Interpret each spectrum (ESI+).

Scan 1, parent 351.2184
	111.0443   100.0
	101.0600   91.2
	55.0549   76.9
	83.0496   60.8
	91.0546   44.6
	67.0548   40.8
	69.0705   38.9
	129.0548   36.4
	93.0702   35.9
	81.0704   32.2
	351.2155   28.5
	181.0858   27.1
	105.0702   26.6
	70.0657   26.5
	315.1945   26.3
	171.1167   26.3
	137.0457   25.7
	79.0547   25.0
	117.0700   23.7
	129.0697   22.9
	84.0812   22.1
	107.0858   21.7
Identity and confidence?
[M+H]+ of C20H30O5; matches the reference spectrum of CCC=CCC(O)C=CC1C(O)CC2OC(=CCCCC(=O)O)CC21. No standard was run, so an isomer is possible. Class: Organic acids and derivatives / Hydroxy acids and derivatives. RT = 2.5 min.
Fragment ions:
  m/z 351.2155 C20H31O5+ precursor
  m/z 181.0858 C10H13O3+
  m/z 171.1167 C13H15+
  m/z 129.0697 C10H9+
  m/z 129.0548 C6H9O3+
  m/z 117.0700 C9H9+
  m/z 111.0443 C6H7O2+
  m/z 107.0858 C8H11+
  m/z 105.0702 C8H9+
  m/z 101.0600 C5H9O2+
  m/z 93.0702 C7H9+
  m/z 91.0546 C7H7+
  m/z 83.0496 C5H7O+
  m/z 81.0704 C6H9+
  m/z 79.0547 C6H7+
  m/z 69.0705 C5H9+ from *CC=CCC
  m/z 67.0548 C5H7+
  m/z 55.0549 C4H7+ from *C=CCC

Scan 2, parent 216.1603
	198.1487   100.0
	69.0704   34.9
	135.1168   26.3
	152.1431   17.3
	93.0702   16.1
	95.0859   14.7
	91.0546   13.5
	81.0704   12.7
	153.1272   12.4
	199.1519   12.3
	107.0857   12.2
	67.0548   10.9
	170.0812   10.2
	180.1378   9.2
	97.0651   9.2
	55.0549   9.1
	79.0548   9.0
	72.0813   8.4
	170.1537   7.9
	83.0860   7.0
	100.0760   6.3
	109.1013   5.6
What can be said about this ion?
Likely formula C11H21NO3 ([M+H]+, ion C11H22NO3+). RT = 2.5 min.
Fragment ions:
  m/z 198.1487 C11H20NO2+ (H2O lost)
  m/z 180.1378 C11H18NO+ (2 H2O lost)
  m/z 170.1537 C10H20NO+ (CH2O2 lost)
  m/z 153.1272 C10H17O+ (CH5NO2 lost)
  m/z 152.1431 C10H18N+ (CH2O2 + H2O lost)
  m/z 135.1168 C10H15+ (CH7NO3 lost)
  m/z 109.1013 C8H13+
  m/z 107.0857 C8H11+
  m/z 100.0760 C5H10NO+
  m/z 97.0651 C6H9O+
  m/z 95.0859 C7H11+
  m/z 93.0702 C7H9+
  m/z 91.0546 C7H7+
  m/z 83.0860 C6H11+
  m/z 81.0704 C6H9+
  m/z 79.0548 C6H7+
  m/z 72.0813 C4H10N+
  m/z 69.0704 C5H9+
  m/z 67.0548 C5H7+
  m/z 55.0549 C4H7+

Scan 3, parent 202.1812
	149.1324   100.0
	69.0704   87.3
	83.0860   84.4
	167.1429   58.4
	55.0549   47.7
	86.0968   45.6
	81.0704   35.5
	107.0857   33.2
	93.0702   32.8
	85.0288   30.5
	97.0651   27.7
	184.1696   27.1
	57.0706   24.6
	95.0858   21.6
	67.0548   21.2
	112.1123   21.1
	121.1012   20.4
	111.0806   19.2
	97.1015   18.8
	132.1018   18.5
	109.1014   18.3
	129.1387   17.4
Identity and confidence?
The ion is C11H24NO2+. RT = 2.5 min.
Fragment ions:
  m/z 184.1696 C11H22NO+ (H2O lost)
  m/z 167.1429 C11H19O+ (H2O + NH3 lost)
  m/z 149.1324 C11H17+ (2 H2O + NH3 lost)
  m/z 132.1018 C6H14NO2+ (C5H10 lost)
  m/z 121.1012 C9H13+ (C2H11NO2 lost)
  m/z 112.1123 C7H14N+ (C4H10O2 lost)
  m/z 111.0806 C7H11O+ (C4H13NO lost)
  m/z 109.1014 C8H13+ (C3H11NO2 lost)
  m/z 107.0857 C8H11+ (C3H13NO2 lost)
  m/z 97.1015 C7H13+
  m/z 97.0651 C6H9O+
  m/z 95.0858 C7H11+
  m/z 93.0702 C7H9+
  m/z 86.0968 C5H12N+
  m/z 85.0288 C4H5O2+
  m/z 83.0860 C6H11+
  m/z 81.0704 C6H9+
  m/z 69.0704 C5H9+
  m/z 67.0548 C5H7+
  m/z 57.0706 C4H9+
  m/z 55.0549 C4H7+

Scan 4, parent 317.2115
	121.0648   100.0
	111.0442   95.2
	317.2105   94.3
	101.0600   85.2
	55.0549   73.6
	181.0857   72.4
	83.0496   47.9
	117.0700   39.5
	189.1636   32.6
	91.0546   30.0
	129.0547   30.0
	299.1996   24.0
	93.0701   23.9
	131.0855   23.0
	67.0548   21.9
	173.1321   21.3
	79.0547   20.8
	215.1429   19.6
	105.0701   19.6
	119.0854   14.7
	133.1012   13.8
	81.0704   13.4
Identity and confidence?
The ion is C20H29O3+. RT = 2.5 min.
Fragment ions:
  m/z 317.2105 C20H29O3+ precursor
  m/z 215.1429 C15H19O+
  m/z 189.1636 C14H21+
  m/z 181.0857 C10H13O3+
  m/z 173.1321 C13H17+
  m/z 133.1012 C10H13+
  m/z 131.0855 C10H11+
  m/z 129.0547 C6H9O3+
  m/z 121.0648 C8H9O+
  m/z 119.0854 C9H11+
  m/z 117.0700 C9H9+
  m/z 111.0442 C6H7O2+
  m/z 105.0701 C8H9+
  m/z 101.0600 C5H9O2+
  m/z 93.0701 C7H9+
  m/z 91.0546 C7H7+
  m/z 83.0496 C5H7O+
  m/z 81.0704 C6H9+
  m/z 79.0547 C6H7+
  m/z 67.0548 C5H7+
  m/z 55.0549 C4H7+

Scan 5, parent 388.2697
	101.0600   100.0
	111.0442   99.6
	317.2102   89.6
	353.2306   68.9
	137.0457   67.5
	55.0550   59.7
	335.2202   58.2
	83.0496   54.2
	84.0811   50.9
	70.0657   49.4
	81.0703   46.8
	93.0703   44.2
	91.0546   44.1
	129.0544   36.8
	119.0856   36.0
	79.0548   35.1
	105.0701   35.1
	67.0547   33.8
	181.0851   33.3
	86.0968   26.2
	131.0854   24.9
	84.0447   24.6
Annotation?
The ion is C20H38NO6+. Class: Fatty Acyls. RT = 2.5 min.
Fragment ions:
  m/z 137.0457 C4H9O5+
  m/z 131.0854 C10H11+
  m/z 129.0544 C6H9O3+
  m/z 119.0856 C9H11+
  m/z 111.0442 C6H7O2+
  m/z 105.0701 C8H9+
  m/z 101.0600 C5H9O2+
  m/z 93.0703 C7H9+
  m/z 91.0546 C7H7+
  m/z 83.0496 C5H7O+
  m/z 81.0703 C6H9+
  m/z 79.0548 C6H7+
  m/z 67.0547 C5H7+
  m/z 55.0550 C4H7+

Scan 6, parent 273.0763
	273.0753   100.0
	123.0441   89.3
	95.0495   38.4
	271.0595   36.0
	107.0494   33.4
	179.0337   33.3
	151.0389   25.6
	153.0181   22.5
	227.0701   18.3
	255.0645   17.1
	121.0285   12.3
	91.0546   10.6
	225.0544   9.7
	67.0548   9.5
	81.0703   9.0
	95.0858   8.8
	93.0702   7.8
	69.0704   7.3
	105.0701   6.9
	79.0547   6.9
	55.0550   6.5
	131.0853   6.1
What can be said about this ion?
Likely formula C15H12O5 ([M+H]+, ion C15H13O5+). Class: Isoflavonoids. RT = 2.6 min.
Fragment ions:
  m/z 273.0753 C15H13O5+ precursor
  m/z 227.0701 C14H11O3+ (CH2O2 lost)
  m/z 225.0544 C14H9O3+ (CH4O2 lost)
  m/z 179.0337 C9H7O4+ (C6H6O lost)
  m/z 153.0181 C7H5O4+
  m/z 151.0389 C8H7O3+
  m/z 123.0441 C7H7O2+
  m/z 121.0285 C7H5O2+
  m/z 107.0494 C7H7O+
  m/z 105.0701 C8H9+
  m/z 95.0495 C6H7O+
  m/z 93.0702 C7H9+
  m/z 91.0546 C7H7+
  m/z 79.0547 C6H7+
  m/z 67.0548 C5H7+
  m/z 55.0550 C4H7+
Candidates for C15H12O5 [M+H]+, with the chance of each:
  BIDD:ER0071, O=C1c2c(O)cc(O)cc2OCC1c1ccc(O)cc1, p=52%
  6-Hydroxydihydrodaidzein, O=C1c2cc(O)c(O)cc2OCC1c1ccc(O)cc1, p=18%
  8-Hydroxydihydrodaidzein, O=C1c2ccc(O)c(O)c2OCC1c1ccc(O)cc1, p=5%
  7,8-dihydroxy-3-(4-hydroxyphenyl)-3,4-dihydrochromen-2-one, O=C1Oc2c(ccc(O)c2O)CC1c1ccc(O)cc1, p=4%
  none of these, p=21%

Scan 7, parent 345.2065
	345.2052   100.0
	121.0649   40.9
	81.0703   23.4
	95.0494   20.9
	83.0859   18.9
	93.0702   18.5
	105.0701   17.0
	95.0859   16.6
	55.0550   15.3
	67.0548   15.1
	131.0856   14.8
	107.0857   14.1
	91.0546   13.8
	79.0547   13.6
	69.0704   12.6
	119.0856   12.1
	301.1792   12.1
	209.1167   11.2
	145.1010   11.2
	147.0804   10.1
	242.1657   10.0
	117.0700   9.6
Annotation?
The ion is best explained as C21H29O4+. RT = 2.6 min.
Fragment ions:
  m/z 345.2052 C21H29O4+ precursor
  m/z 301.1792 C19H25O3+ (C2H4O lost)
  m/z 147.0804 C10H11O+
  m/z 145.1010 C11H13+
  m/z 131.0856 C10H11+
  m/z 121.0649 C8H9O+
  m/z 119.0856 C9H11+
  m/z 117.0700 C9H9+
  m/z 107.0857 C8H11+
  m/z 105.0701 C8H9+
  m/z 95.0859 C7H11+
  m/z 95.0494 C6H7O+
  m/z 93.0702 C7H9+
  m/z 91.0546 C7H7+
  m/z 83.0859 C6H11+
  m/z 81.0703 C6H9+
  m/z 79.0547 C6H7+
  m/z 69.0704 C5H9+
  m/z 67.0548 C5H7+
  m/z 55.0550 C4H7+

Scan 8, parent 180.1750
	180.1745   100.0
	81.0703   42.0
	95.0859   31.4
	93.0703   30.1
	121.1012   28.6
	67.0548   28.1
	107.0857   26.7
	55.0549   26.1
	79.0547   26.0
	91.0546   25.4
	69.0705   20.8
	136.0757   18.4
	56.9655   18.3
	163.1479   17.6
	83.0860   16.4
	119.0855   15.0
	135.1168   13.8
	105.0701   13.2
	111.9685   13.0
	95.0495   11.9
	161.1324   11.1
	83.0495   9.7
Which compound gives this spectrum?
The ion is C12H22N+. RT = 2.6 min.
Fragment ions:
  m/z 180.1745 C12H22N+ precursor
  m/z 163.1479 C12H19+ (NH3 lost)
  m/z 135.1168 C10H15+ (C2H7N lost)
  m/z 121.1012 C9H13+ (C3H9N lost)
  m/z 107.0857 C8H11+ (C4H11N lost)
  m/z 95.0859 C7H11+ (C5H11N lost)
  m/z 93.0703 C7H9+ (C5H13N lost)
  m/z 91.0546 C7H7+ (C5H15N lost)
  m/z 83.0860 C6H11+ (C6H11N lost)
  m/z 81.0703 C6H9+ (C6H13N lost)
  m/z 79.0547 C6H7+
  m/z 69.0705 C5H9+
  m/z 67.0548 C5H7+
  m/z 55.0549 C4H7+

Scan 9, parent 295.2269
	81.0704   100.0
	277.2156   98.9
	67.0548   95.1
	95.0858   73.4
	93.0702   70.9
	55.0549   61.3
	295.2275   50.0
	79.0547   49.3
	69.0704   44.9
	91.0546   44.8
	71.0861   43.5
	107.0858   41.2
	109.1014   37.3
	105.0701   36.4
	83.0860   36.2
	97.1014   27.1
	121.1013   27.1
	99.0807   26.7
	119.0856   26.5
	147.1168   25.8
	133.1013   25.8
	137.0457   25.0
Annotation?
The ion is C18H31O3+. RT = 2.6 min.
Fragment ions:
  m/z 295.2275 C18H31O3+ precursor
  m/z 277.2156 C18H29O2+ (H2O lost)
  m/z 147.1168 C11H15+
  m/z 133.1013 C10H13+
  m/z 121.1013 C9H13+
  m/z 119.0856 C9H11+
  m/z 109.1014 C8H13+
  m/z 107.0858 C8H11+
  m/z 105.0701 C8H9+
  m/z 99.0807 C6H11O+
  m/z 97.1014 C7H13+
  m/z 95.0858 C7H11+
  m/z 93.0702 C7H9+
  m/z 91.0546 C7H7+
  m/z 83.0860 C6H11+
  m/z 81.0704 C6H9+
  m/z 79.0547 C6H7+
  m/z 71.0861 C5H11+
  m/z 69.0704 C5H9+
  m/z 67.0548 C5H7+
  m/z 55.0549 C4H7+

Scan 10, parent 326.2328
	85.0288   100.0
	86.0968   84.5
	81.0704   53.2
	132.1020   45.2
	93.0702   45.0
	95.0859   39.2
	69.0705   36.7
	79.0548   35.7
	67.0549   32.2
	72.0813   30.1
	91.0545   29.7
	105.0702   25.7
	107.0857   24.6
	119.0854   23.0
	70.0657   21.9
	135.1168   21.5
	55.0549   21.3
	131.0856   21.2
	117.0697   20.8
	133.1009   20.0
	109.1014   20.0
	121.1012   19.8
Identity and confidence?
The ion is C18H32NO4+. RT = 2.7 min.
Fragment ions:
  m/z 135.1168 C10H15+
  m/z 133.1009 C10H13+
  m/z 132.1020 C6H14NO2+
  m/z 131.0856 C10H11+
  m/z 121.1012 C9H13+
  m/z 119.0854 C9H11+
  m/z 117.0697 C9H9+
  m/z 109.1014 C8H13+
  m/z 107.0857 C8H11+
  m/z 105.0702 C8H9+
  m/z 95.0859 C7H11+
  m/z 93.0702 C7H9+
  m/z 91.0545 C7H7+
  m/z 86.0968 C5H12N+
  m/z 85.0288 C4H5O2+
  m/z 81.0704 C6H9+
  m/z 79.0548 C6H7+
  m/z 72.0813 C4H10N+
  m/z 70.0657 C4H8N+
  m/z 69.0705 C5H9+
  m/z 67.0549 C5H7+
  m/z 55.0549 C4H7+

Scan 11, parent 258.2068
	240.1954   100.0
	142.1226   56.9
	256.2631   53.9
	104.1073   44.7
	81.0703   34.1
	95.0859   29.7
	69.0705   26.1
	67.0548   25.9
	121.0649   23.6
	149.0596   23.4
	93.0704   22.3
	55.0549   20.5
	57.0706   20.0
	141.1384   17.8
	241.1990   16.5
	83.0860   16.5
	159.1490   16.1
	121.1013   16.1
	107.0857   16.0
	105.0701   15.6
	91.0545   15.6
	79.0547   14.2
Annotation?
The ion is C14H28NO3+. RT = 2.7 min.
Fragment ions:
  m/z 240.1954 C14H26NO2+ (H2O lost)
  m/z 142.1226 C8H16NO+
  m/z 121.1013 C9H13+
  m/z 121.0649 C8H9O+
  m/z 107.0857 C8H11+
  m/z 105.0701 C8H9+
  m/z 104.1073 C5H14NO+
  m/z 95.0859 C7H11+
  m/z 93.0704 C7H9+
  m/z 91.0545 C7H7+
  m/z 83.0860 C6H11+
  m/z 81.0703 C6H9+
  m/z 79.0547 C6H7+
  m/z 69.0705 C5H9+
  m/z 67.0548 C5H7+
  m/z 57.0706 C4H9+
  m/z 55.0549 C4H7+

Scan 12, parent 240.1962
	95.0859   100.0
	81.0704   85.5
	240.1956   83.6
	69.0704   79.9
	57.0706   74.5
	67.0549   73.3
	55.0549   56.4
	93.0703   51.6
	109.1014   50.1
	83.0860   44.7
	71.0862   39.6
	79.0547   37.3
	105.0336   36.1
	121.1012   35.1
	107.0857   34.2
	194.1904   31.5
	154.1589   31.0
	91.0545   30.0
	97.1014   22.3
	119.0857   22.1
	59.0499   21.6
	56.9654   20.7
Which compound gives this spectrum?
The ion is C14H26NO2+. Possibly an in-source product of scan 11. RT = 2.7 min.
Fragment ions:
  m/z 240.1956 C14H26NO2+ precursor
  m/z 194.1904 C13H24N+ (CH2O2 lost)
  m/z 154.1589 C10H20N+ (C4H6O2 lost)
  m/z 121.1012 C9H13+
  m/z 119.0857 C9H11+
  m/z 109.1014 C8H13+
  m/z 107.0857 C8H11+
  m/z 105.0336 C7H5O+
  m/z 97.1014 C7H13+
  m/z 95.0859 C7H11+
  m/z 93.0703 C7H9+
  m/z 91.0545 C7H7+
  m/z 83.0860 C6H11+
  m/z 81.0704 C6H9+
  m/z 79.0547 C6H7+
  m/z 71.0862 C5H11+
  m/z 69.0704 C5H9+
  m/z 67.0549 C5H7+
  m/z 59.0499 C3H7O+
  m/z 57.0706 C4H9+
  m/z 55.0549 C4H7+

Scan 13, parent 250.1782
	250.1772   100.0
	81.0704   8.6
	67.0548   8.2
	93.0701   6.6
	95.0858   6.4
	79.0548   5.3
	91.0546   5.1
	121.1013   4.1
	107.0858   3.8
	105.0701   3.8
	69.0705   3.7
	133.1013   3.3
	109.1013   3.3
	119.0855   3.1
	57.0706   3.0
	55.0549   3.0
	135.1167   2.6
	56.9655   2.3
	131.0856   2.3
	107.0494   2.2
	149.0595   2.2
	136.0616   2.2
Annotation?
The ion is C13H25NNaO2+. Another ion of the same compound would help confirm this. RT = 2.7 min.
Fragment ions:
  m/z 250.1772 C13H25NNaO2+ precursor
  m/z 135.1167 C10H15+
  m/z 133.1013 C10H13+
  m/z 131.0856 C10H11+
  m/z 121.1013 C9H13+
  m/z 119.0855 C9H11+
  m/z 109.1013 C8H13+
  m/z 107.0858 C8H11+
  m/z 107.0494 C7H7O+
  m/z 105.0701 C8H9+
  m/z 95.0858 C7H11+
  m/z 93.0701 C7H9+
  m/z 91.0546 C7H7+
  m/z 81.0704 C6H9+
  m/z 79.0548 C6H7+
  m/z 69.0705 C5H9+
  m/z 67.0548 C5H7+
  m/z 57.0706 C4H9+
  m/z 55.0549 C4H7+

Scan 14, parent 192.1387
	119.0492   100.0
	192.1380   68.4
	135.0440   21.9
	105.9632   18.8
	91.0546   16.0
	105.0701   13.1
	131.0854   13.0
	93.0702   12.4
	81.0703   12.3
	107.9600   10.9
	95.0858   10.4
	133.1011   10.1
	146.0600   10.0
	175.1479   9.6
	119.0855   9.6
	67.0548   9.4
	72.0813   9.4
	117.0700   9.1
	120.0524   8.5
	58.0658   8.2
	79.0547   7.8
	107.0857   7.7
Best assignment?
The ion is C12H18NO+. RT = 2.7 min.
Fragment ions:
  m/z 192.1380 C12H18NO+ precursor
  m/z 133.1011 C10H13+ (C2H5NO lost)
  m/z 131.0854 C10H11+ (C2H7NO lost)
  m/z 119.0855 C9H11+ (C3H7NO lost)
  m/z 119.0492 C8H7O+ (C4H11N lost)
  m/z 117.0700 C9H9+ (C3H9NO lost)
  m/z 107.0857 C8H11+ (C4H7NO lost)
  m/z 105.0701 C8H9+ (C4H9NO lost)
  m/z 95.0858 C7H11+ (C5H7NO lost)
  m/z 93.0702 C7H9+ (C5H9NO lost)
  m/z 91.0546 C7H7+
  m/z 81.0703 C6H9+
  m/z 79.0547 C6H7+
  m/z 72.0813 C4H10N+
  m/z 67.0548 C5H7+
  m/z 58.0658 C3H8N+

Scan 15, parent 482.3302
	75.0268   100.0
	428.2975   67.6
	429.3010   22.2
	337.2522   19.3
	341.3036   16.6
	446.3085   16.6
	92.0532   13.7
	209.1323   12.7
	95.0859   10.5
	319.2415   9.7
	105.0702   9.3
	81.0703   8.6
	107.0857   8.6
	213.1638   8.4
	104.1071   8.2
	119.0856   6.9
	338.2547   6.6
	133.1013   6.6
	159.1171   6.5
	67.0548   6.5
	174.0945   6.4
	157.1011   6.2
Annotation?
Likely formula C27H47NO4S ([M+H]+, ion C27H48NO4S+). Class: Steroids and steroid derivatives. RT = 2.7 min.
Fragment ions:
  m/z 446.3085 C27H44NO2S+ (2 H2O lost)
  m/z 428.2975 C27H42NOS+ (3 H2O lost)
  m/z 337.2522 C24H33O+
  m/z 319.2415 C24H31+
  m/z 213.1638 C16H21+
  m/z 209.1323 C16H17+
  m/z 174.0945 C8H16NOS+
  m/z 159.1171 C12H15+
  m/z 157.1011 C12H13+
  m/z 133.1013 C10H13+
  m/z 119.0856 C9H11+
  m/z 107.0857 C8H11+
  m/z 105.0702 C8H9+
  m/z 104.1071 C5H14NO+
  m/z 95.0859 C7H11+
  m/z 92.0532 C3H10NS+
  m/z 81.0703 C6H9+
  m/z 75.0268 C3H7S+
  m/z 67.0548 C5H7+
Candidates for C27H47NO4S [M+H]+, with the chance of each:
  CSCCNC(=O)CCC(C)C1CCC2C3C(O)CC4CC(O)CCC4(C)C3CC(O)C12C, p=45%
  CSCCNC(=O)CCC(C)C1CCC2C3C(O)C(O)C4CC(O)CCC4(C)C3CCC12C, p=14%
  CSCCNC(=O)CCC(C)C1C(O)CC2C3C(O)CC4CC(O)CCC4(C)C3CCC21C (in silico), p=3%
  none of these, p=38%

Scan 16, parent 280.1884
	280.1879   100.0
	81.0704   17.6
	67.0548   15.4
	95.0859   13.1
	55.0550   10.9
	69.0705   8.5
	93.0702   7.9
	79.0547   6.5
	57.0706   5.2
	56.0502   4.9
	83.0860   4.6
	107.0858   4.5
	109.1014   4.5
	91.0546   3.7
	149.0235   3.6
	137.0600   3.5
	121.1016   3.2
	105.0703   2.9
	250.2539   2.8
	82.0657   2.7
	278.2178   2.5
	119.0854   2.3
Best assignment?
The ion is C14H27NNaO3+. Another ion of the same compound would help confirm this. RT = 2.8 min.
Fragment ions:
  m/z 280.1879 C14H27NNaO3+ precursor
  m/z 137.0600 C8H9O2+
  m/z 121.1016 C9H13+
  m/z 119.0854 C9H11+
  m/z 109.1014 C8H13+
  m/z 107.0858 C8H11+
  m/z 105.0703 C8H9+
  m/z 95.0859 C7H11+
  m/z 93.0702 C7H9+
  m/z 91.0546 C7H7+
  m/z 83.0860 C6H11+
  m/z 82.0657 C5H8N+
  m/z 81.0704 C6H9+
  m/z 79.0547 C6H7+
  m/z 69.0705 C5H9+
  m/z 67.0548 C5H7+
  m/z 57.0706 C4H9+
  m/z 56.0502 C3H6N+
  m/z 55.0550 C4H7+

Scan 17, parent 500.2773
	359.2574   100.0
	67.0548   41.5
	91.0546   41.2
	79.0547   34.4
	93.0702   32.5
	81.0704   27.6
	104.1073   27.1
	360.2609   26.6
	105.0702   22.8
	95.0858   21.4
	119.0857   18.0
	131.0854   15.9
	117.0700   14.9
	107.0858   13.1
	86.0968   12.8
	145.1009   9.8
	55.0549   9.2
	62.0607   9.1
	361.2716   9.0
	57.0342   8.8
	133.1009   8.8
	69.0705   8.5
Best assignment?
The ion is C25H43NO7P+. Class: Glycerophospholipids. RT = 2.8 min.
Fragment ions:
  m/z 359.2574 C23H35O3+
  m/z 145.1009 C11H13+
  m/z 133.1009 C10H13+
  m/z 131.0854 C10H11+
  m/z 119.0857 C9H11+
  m/z 117.0700 C9H9+
  m/z 107.0858 C8H11+
  m/z 105.0702 C8H9+
  m/z 104.1073 C5H14NO+
  m/z 95.0858 C7H11+
  m/z 93.0702 C7H9+
  m/z 91.0546 C7H7+
  m/z 86.0968 C5H12N+
  m/z 81.0704 C6H9+
  m/z 79.0547 C6H7+
  m/z 69.0705 C5H9+
  m/z 67.0548 C5H7+
  m/z 62.0607 C2H8NO+
  m/z 57.0342 C3H5O+
  m/z 55.0549 C4H7+

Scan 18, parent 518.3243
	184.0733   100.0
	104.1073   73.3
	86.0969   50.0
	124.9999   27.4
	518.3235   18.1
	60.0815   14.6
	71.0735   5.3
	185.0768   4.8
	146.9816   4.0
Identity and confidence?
The ion is C24H50NNaO7P+. Class: Glycerophospholipids. Another ion of the same compound would help confirm this. RT = 2.8 min.
Fragment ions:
  m/z 518.3235 C24H50NNaO7P+ precursor
  m/z 146.9816 C2H5NaO4P+
  m/z 104.1073 C5H14NO+
  m/z 86.0969 C5H12N+
  m/z 60.0815 C3H10N+

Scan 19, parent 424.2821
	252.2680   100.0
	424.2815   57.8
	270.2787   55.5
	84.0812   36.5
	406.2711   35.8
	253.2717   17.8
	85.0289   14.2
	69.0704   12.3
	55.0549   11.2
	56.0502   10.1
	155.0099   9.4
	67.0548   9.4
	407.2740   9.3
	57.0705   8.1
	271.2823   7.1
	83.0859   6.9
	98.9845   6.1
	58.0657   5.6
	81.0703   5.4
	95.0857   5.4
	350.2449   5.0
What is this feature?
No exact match. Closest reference: LPE O-16:1 ([M+H]+ 438.2979), shifted by -14.0157 (-CH2). So [M+H]+ of C20H42NO6P. The link is tentative. RT = 2.9 min.
Fragment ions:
  m/z 424.2815 C20H43NO6P+ precursor
  m/z 406.2711 C20H41NO5P+ (H2O lost)
  m/z 350.2449 C17H37NO4P+ (C3H6O2 lost)
  m/z 270.2787 C17H36NO+
  m/z 252.2680 C17H34N+
  m/z 155.0099 C3H8O5P+
  m/z 98.9845 H4O4P+
  m/z 95.0857 C7H11+
  m/z 84.0812 C5H10N+
  m/z 83.0859 C6H11+
  m/z 81.0703 C6H9+
  m/z 69.0704 C5H9+
  m/z 67.0548 C5H7+

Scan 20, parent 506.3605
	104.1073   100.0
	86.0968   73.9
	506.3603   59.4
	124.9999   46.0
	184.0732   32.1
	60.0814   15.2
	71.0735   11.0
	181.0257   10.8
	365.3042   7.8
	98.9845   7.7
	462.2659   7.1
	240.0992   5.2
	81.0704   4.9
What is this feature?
Likely formula C26H52NO6P ([M+H]+, ion C26H53NO6P+). RT = 3.0 min.
Fragment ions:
  m/z 506.3603 C26H53NO6P+ precursor
  m/z 365.3042 C23H41O3+
  m/z 240.0992 C8H19NO5P+
  m/z 184.0732 C5H15NO4P+
  m/z 181.0257 C5H10O5P+
  m/z 124.9999 C2H6O4P+
  m/z 104.1073 C5H14NO+
  m/z 98.9845 H4O4P+
  m/z 86.0968 C5H12N+
  m/z 81.0704 C6H9+
  m/z 60.0814 C3H10N+

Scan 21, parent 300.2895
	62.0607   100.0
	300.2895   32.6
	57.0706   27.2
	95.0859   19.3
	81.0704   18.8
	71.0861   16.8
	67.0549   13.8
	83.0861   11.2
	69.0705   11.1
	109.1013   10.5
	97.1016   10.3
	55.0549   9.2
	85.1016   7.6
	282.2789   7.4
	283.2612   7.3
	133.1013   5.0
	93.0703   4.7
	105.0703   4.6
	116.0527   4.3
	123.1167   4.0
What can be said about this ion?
Lipid: NAE 16:0 (C18H37NO2, [M+H]+). RT = 3.2 min.
Fragment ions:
  m/z 300.2895 C18H38NO2+ precursor
  m/z 282.2789 C18H36NO+ (H2O lost)
  m/z 133.1013 C10H13+
  m/z 123.1167 C9H15+
  m/z 109.1013 C8H13+
  m/z 105.0703 C8H9+
  m/z 97.1016 C7H13+
  m/z 95.0859 C7H11+
  m/z 93.0703 C7H9+
  m/z 85.1016 C6H13+
  m/z 83.0861 C6H11+
  m/z 81.0704 C6H9+
  m/z 71.0861 C5H11+
  m/z 69.0705 C5H9+
  m/z 67.0549 C5H7+
  m/z 62.0607 C2H8NO+
  m/z 57.0706 C4H9+
  m/z 55.0549 C4H7+

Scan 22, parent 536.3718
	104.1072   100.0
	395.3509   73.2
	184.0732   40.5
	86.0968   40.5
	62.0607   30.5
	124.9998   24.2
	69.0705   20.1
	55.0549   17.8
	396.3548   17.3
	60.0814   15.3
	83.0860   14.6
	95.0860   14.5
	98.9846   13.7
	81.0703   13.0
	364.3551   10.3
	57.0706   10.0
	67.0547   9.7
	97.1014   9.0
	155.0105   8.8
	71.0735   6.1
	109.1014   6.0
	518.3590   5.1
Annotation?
The ion is C27H55NO7P+. Class: Glycerophospholipids. RT = 3.2 min.
Fragment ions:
  m/z 184.0732 C5H15NO4P+
  m/z 155.0105 C3H8O5P+
  m/z 124.9998 C2H6O4P+
  m/z 109.1014 C8H13+
  m/z 104.1072 C5H14NO+
  m/z 98.9846 H4O4P+
  m/z 97.1014 C7H13+
  m/z 95.0860 C7H11+
  m/z 86.0968 C5H12N+
  m/z 83.0860 C6H11+
  m/z 81.0703 C6H9+
  m/z 69.0705 C5H9+
  m/z 67.0547 C5H7+
  m/z 62.0607 C2H8NO+
  m/z 60.0814 C3H10N+
  m/z 57.0706 C4H9+
  m/z 55.0549 C4H7+

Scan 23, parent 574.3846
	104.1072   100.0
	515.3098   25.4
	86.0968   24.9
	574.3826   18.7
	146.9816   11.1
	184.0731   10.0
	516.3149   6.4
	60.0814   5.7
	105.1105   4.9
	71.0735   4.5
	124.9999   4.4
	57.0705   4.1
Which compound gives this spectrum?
Likely formula C28H58NO7P ([M+Na]+, ion C28H58NNaO7P+). Class: Glycerophospholipids. RT = 3.2 min.
Fragment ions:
  m/z 574.3826 C28H58NNaO7P+ precursor
  m/z 515.3098 C25H49NaO7P+ (C3H9N lost)
  m/z 146.9816 C2H5NaO4P+
  m/z 104.1072 C5H14NO+
  m/z 86.0968 C5H12N+
  m/z 60.0814 C3H10N+
  m/z 57.0705 C4H9+

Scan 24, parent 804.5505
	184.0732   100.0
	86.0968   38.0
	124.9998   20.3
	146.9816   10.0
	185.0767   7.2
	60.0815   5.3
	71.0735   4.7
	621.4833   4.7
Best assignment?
Likely formula C46H78NO8P ([M+H]+, ion C46H79NO8P+). RT = 3.3 min.
Fragment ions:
  m/z 184.0732 C5H15NO4P+
  m/z 124.9998 C2H6O4P+
  m/z 86.0968 C5H12N+
  m/z 60.0815 C3H10N+

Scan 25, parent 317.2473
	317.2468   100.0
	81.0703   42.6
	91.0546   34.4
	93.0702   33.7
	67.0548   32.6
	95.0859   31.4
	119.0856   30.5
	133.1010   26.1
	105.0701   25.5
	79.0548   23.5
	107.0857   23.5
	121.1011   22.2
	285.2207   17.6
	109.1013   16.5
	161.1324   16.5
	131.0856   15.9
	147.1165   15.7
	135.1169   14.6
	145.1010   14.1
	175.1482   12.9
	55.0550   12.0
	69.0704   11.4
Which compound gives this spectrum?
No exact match. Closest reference: FA 20:4;O ([M+H-H2O]+ 303.2319), shifted by +14.0157 (+CH2). That gives C21H33O2+. Probably one more CH2 (methylated form or homolog); the site is not known. The formula is firmer than the structure. RT = 3.4 min.
Fragment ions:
  m/z 317.2468 C21H33O2+ precursor
  m/z 285.2207 C20H29O+ (CH4O lost)
  m/z 175.1482 C13H19+
  m/z 161.1324 C12H17+
  m/z 147.1165 C11H15+
  m/z 145.1010 C11H13+
  m/z 135.1169 C10H15+
  m/z 133.1010 C10H13+
  m/z 131.0856 C10H11+
  m/z 121.1011 C9H13+
  m/z 119.0856 C9H11+
  m/z 109.1013 C8H13+
  m/z 107.0857 C8H11+
  m/z 105.0701 C8H9+
  m/z 95.0859 C7H11+
  m/z 93.0702 C7H9+
  m/z 91.0546 C7H7+
  m/z 81.0703 C6H9+
  m/z 79.0548 C6H7+
  m/z 69.0704 C5H9+
  m/z 67.0548 C5H7+
  m/z 55.0550 C4H7+

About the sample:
Source: Mus musculus
MS platform: Q Exactive Plus
Sample metadata: material: large intestine tissue; treatment: benznidazole; health: acute Chagas disease (T. cruzi infected); time: 10 days of treatment; intestine segment position: C
Study: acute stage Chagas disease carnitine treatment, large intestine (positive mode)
